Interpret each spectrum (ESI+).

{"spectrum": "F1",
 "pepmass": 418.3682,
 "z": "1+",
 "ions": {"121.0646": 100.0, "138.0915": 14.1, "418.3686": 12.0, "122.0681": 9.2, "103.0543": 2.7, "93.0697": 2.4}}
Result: The ion is C27H48NO2+. Class: Phenols. RT = 9.5 min.
Annotated peaks: 418.3686 C27H48NO2+ precursor; 138.0915 C8H12NO+; 121.0646 C8H9O+

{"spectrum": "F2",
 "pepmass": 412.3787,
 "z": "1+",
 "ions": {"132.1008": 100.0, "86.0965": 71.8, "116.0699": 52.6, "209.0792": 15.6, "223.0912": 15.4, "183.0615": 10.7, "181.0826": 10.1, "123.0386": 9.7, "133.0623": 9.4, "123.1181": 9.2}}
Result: Ion C25H50NO3+, likely [M+H]+ of C25H49NO3; structure open. Class: Carboxylic acids and derivatives. RT = 9.7 min.
Candidates for C25H49NO3 [M+H]+, with the chance of each: 4-methyl-2-(nonadecanoylamino)pentanoic acid, CCCCCCCCCCCCCCCCCCC(=O)NC(CC(C)C)C(=O)O (in silico) 11%; other 89%
Annotated peaks: 132.1008 C6H14NO2+; 116.0699 C5H10NO2+; 86.0965 C5H12N+

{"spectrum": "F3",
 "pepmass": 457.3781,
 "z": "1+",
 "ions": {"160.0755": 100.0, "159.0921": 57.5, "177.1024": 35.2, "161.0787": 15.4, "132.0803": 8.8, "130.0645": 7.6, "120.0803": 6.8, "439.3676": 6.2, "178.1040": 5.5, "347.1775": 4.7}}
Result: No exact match. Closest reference: FA 24:1 amide of serotonin ([M+H]+ 525.4415), shifted by -68.0626 (-C5H8). 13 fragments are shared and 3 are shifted. Ion C29H49N2O2+, neutral C29H48N2O2. The link is tentative. RT = 9.8 min.
Annotated peaks: 439.3676 C29H47N2O+ loss of H2O; 177.1024 C10H13N2O+; 160.0755 C10H10NO+; 159.0921 C10H11N2+; 132.0803 C9H10N+; 130.0645 C9H8N+

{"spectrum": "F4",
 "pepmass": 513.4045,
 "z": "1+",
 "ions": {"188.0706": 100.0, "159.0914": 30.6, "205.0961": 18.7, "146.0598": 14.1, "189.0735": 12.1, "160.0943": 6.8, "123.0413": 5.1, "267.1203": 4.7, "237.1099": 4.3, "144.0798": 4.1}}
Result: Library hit: CCCCCCCCCCCCCCCCCCCCC(=O)NC(Cc1c[nH]c2ccccc12)C(=O)O; C32H52N2O3; [M+H]+. The spectrum does not place double bonds or branches. RT = 9.8 min.
Annotated peaks: 205.0961 C11H13N2O2+; 188.0706 C11H10NO2+; 159.0914 C10H11N2+; 146.0598 C9H8NO+; 144.0798 C10H10N+

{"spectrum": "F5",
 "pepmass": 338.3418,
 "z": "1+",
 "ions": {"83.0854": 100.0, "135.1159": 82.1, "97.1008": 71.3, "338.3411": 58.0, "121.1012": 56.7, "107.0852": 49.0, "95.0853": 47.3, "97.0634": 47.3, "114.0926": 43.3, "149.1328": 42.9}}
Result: The ion is C22H44NO+. Class: Fatty Acyls. RT = 9.9 min.
Annotated peaks: 338.3411 C22H44NO+ precursor; 149.1328 C11H17+; 135.1159 C10H15+; 121.1012 C9H13+; 107.0852 C8H11+; 97.1008 C7H13+; 95.0853 C7H11+; 83.0854 C6H11+

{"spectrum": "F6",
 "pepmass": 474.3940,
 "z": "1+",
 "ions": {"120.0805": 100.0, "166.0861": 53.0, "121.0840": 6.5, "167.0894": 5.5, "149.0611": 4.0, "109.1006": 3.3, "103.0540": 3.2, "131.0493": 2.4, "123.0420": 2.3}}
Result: The ion is C30H52NO3+. Class: Carboxylic acids and derivatives. RT = 10.0 min.
Annotated peaks: 166.0861 C9H12NO2+; 120.0805 C8H10N+

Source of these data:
Instrument: maXis
Run type: standard
Material: synthetic N-acyl amide mixture from C19:0 fatty acid
Method: LC-MS/MS positive mode, maXis Q-ToF
Data set: Synthetic mixtures of acyl amides
MassIVE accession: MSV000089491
